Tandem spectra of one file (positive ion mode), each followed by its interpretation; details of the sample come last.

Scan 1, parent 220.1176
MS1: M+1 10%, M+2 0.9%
72.0451 10 C3H6NO+ (loss of C6H12O4)
85.0653 9 C5H9O+ (loss of C4H9NO4)
90.0555 100 C3H8NO2+ (loss of C6H10O3)
95.0494 4 C6H7O+ (loss of C3H11NO4)
98.0241 13 C4H4NO2+ (loss of C5H14O3)
103.0757 12 C5H11O2+ from *C(O)C(C)(C)CO
116.0344 19 C4H6NO3+ from *C(=O)NCCC(=O)O
124.0758 15 C7H10NO+ (loss of C2H8O4)
142.0863 13 C7H12NO2+ (loss of C2H6O3)
160.0965 4 C7H14NO3+ from *CNC(=O)C(O)C(C)(C)CO
166.0864 5 C9H12NO2+ (loss of 3 H2O)
184.0968 34 C9H14NO3+ (loss of 2 H2O)
202.1073 42 C9H16NO4+ (loss of H2O)
220.1178 19 C9H18NO5+ (precursor)
Call: [M+H]+ of pantothenic acid (C9H17NO5); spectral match. CC(C)(CO)C(O)C(=O)NCCC(=O)O. Observed at 3.9 min. Energy setting: 35.

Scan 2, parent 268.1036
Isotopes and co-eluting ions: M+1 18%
136.0619 100 C5H6N5+ (loss of C5H8O4)
268.1045 3 C10H14N5O4+ (precursor)
Call: The ion is C10H14N5O4+. Confidence 1.00. Observed at 3.5 min. Energy setting: 35.
Candidates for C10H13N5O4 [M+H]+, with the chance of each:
- Adenosine, Nc1ncnc2c1ncn2C1OC(CO)C(O)C1O, p=27%
- 2-(hydroxymethyl)-5-(2-imino-1H-purin-9-yl)oxolane-3,4-diol, N=c1nc2c(c[nH]1)ncn2C1OC(CO)C(O)C1O, p=4%
- 2-(6-aminopurin-9-yl)-5-methoxyoxolane-3,4-diol, COC1OC(n2cnc3c(N)ncnc32)C(O)C1O, p=4%
- other, p=65%

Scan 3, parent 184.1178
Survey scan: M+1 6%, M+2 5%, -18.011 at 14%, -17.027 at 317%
57.0343 28 C3H5O+ (loss of C3H13NO4)
75.0447 100 C3H7O2+ (loss of C3H11NO3)
87.0446 10 C4H7O2+ (loss of C2H11NO3)
93.0551 33 C3H9O3+ (loss of C3H9NO2)
101.0602 12 C5H9O2+ (loss of CH9NO3)
105.0554 2
119.0705 34 C5H11O3+ (loss of CH7NO2)
124.0763 2
131.0704 26 C6H11O3+ (loss of 2 H2O + NH3)
149.0808 18 C6H13O4+ (loss of H2O + NH3)
167.0915 51 C6H15O5+ (loss of NH3)
Call: Likely formula C6H14O5 ([M+NH4]+, ion C6H18NO5+). Confidence 1.00. Observed at 4.1 min. Energy setting: 35.
Candidates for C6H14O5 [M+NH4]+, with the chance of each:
- Diglycerol, OCC(O)COCC(O)CO, p=48%
- other, p=52%

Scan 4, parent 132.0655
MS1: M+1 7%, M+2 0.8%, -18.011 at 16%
72.0451 16 C3H6NO+ (loss of C2H4O2)
86.0606 12 C4H8NO+ (loss of CH2O2)
90.0555 100 C3H8NO2+ (loss of C2H2O)
114.0552 25 C5H8NO2+ (loss of H2O)
132.0661 3 C5H10NO3+ (precursor)
Call: Likely formula C5H9NO3 ([M+H]+, ion C5H10NO3+). Likely class: Carboxylic acids and derivatives. Confidence 1.00. Observed at 3.8 min. Energy setting: 35.
Candidates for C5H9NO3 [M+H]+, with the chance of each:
- N-Acetyl-beta-alanine, CC(=O)NCCC(=O)O, p=43%
- N-acetylalanine, CC(=O)NC(C)C(=O)O, p=14%
- other, p=43%

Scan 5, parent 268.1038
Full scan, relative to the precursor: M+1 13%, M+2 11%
136.0619 100 C5H6N5+ (loss of C5H8O4)
268.1053 2 C10H14N5O4+ (precursor)
Call: The ion is C10H14N5O4+. Confidence 0.94. Observed at 3.1 min. Energy setting: 35.
Candidates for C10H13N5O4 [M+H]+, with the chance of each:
- Adenosine, Nc1ncnc2c1ncn2C1OC(CO)C(O)C1O, p=27%
- 2-(hydroxymethyl)-5-(2-imino-1H-purin-9-yl)oxolane-3,4-diol, N=c1nc2c(c[nH]1)ncn2C1OC(CO)C(O)C1O, p=5%
- 2-(6-aminopurin-9-yl)-5-methoxyoxolane-3,4-diol, COC1OC(n2cnc3c(N)ncnc32)C(O)C1O, p=4%
- other, p=64%

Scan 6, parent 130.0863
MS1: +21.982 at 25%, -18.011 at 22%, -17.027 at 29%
51.9334 11
84.0453 43 C4H6NO+ (loss of C2H6O)
84.0817 16 C5H10N+ (loss of CH2O2)
85.0660 16
112.0762 97 C6H10NO+ (loss of H2O)
130.0861 100 C6H12NO2+ (precursor)
Call: Likely formula C6H11NO2 ([M+H]+, ion C6H12NO2+). Confidence 0.77. Observed at 3.1 min. Energy setting: 35.
Candidates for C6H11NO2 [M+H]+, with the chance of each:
- 3-(hydroxymethyl)-4-methylpyrrolidin-2-one, CC1CNC(=O)C1CO, p=21%
- 4-hydroxy-3,5-dimethylpyrrolidin-2-one, CC1NC(=O)C(C)C1O, p=5%
- 1-Ethyl-5-hydroxypyrrolidin-2-one, CCN1C(=O)CCC1O, p=5%
- other, p=69%

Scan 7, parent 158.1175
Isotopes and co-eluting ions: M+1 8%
95.0861 1 C7H11+ (loss of CH5NO2)
112.0758 1 C6H10NO+ (loss of C2H6O)
158.1176 100 C8H16NO2+ (precursor)
Call: Likely formula C8H15NO2 ([M+H]+, ion C8H16NO2+). Confidence 0.93. Observed at 3.9 min. Energy setting: 35.
Candidates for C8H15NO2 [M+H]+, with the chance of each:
- tranexamic acid, NCC1CCC(C(=O)O)CC1, p=7%
- 7-methylazepane-2-carboxylic acid, CC1CCCCC(C(=O)O)N1, p=3%
- other, p=90%

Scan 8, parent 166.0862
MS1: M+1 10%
73.0655 8 C4H9O+ (loss of C5H3NO)
103.0546 3
120.0810 100 C8H10N+ phenylalanine immonium
124.0873 4
131.0491 2
166.0861 4 C9H12NO2+ (precursor)
Call: C9H11NO2, seen as [M+H]+; assigned to Phenylalanine, NC(Cc1ccccc1)C(=O)O. Confidence 0.92. Observed at 3.6 min. Energy setting: 35.
Candidates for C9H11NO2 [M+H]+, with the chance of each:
- Phenylalanine, NC(Cc1ccccc1)C(=O)O, p=92%
- other, p=8%

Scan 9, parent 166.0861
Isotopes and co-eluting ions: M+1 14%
103.0546 3 C8H7+ (loss of CH5NO2)
120.0810 100 C8H10N+ (loss of CH2O2)
131.0492 4 C9H7O+ (loss of H2O + NH3)
166.0862 3 C9H12NO2+ (precursor)
Call: [M+H]+ of Phenylalanine (C9H11NO2); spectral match. NC(Cc1ccccc1)C(=O)O. Observed at 4.0 min. Energy setting: 35.

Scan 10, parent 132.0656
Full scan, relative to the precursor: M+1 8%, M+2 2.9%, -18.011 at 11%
76.0402 3
86.0606 17 C4H8NO+ (loss of CH2O2)
86.0973 4
88.0403 7 C3H6NO2+ (loss of C2H4O)
90.0555 100 C3H8NO2+ (loss of C2H2O)
114.0556 4
132.0659 6 C5H10NO3+ (precursor)
Call: Likely formula C5H9NO3 ([M+H]+, ion C5H10NO3+). Likely class: Carboxylic acids and derivatives. Confidence 1.00. Observed at 3.5 min. Energy setting: 35.
Candidates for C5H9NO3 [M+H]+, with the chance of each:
- N-acetylalanine, CC(=O)NC(C)C(=O)O, p=37%
- other, p=63%

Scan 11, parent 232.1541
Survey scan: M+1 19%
60.0816 6 C3H10N+ (loss of C8H12O4)
85.0289 100 C4H5O2+ (loss of C7H17NO2)
144.1018 3 C7H14NO2+ (loss of C4H8O2)
173.0808 17 C8H13O4+ (loss of C3H9N)
232.1543 21 C11H22NO4+ (precursor)
Call: CAR 4:0, C11H22NO4, [M]+ (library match). Belongs to acylcarnitine. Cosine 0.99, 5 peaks. Observed at 3.3 min. Energy setting: 35.

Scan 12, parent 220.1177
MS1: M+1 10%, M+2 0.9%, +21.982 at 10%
72.0451 9 C3H6NO+ (loss of C6H12O4)
85.0654 8 C5H9O+ (loss of C4H9NO4)
90.0555 100 C3H8NO2+ (loss of C6H10O3)
95.0495 4 C6H7O+ (loss of C3H11NO4)
98.0241 10 C4H4NO2+ (loss of C5H14O3)
103.0757 12 C5H11O2+ from *C(O)C(C)(C)CO
116.0345 19 C4H6NO3+ from *C(=O)NCCC(=O)O
124.0759 15 C7H10NO+ (loss of C2H8O4)
142.0863 14 C7H12NO2+ (loss of C2H6O3)
160.0968 5 C7H14NO3+ from *CNC(=O)C(O)C(C)(C)CO
166.0863 4 C9H12NO2+ (loss of 3 H2O)
184.0969 33 C9H14NO3+ (loss of 2 H2O)
202.1074 38 C9H16NO4+ (loss of H2O)
220.1179 17 C9H18NO5+ (precursor)
Call: C9H17NO5, seen as [M+H]+. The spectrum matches pantothenic acid, CC(C)(CO)C(O)C(=O)NCCC(=O)O (MSI level 2). Compound class: Organic oxygen compounds / Organooxygen compounds. Observed at 3.1 min. Energy setting: 35.

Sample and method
Organism: Mus musculus
Mass spectrometer: Thermo Q Exactive Orbitrap
This injection: treatment: 13C-glucose infusion of dam for 3 hours; health: normal pregnancy (euglycemic); material: fetal brain; genotype: wild type dam; time: embryonic day 10; chromatography: HILIC; SeQuant ZIC-HILIC (150 x 2.1mm,5um)
Study: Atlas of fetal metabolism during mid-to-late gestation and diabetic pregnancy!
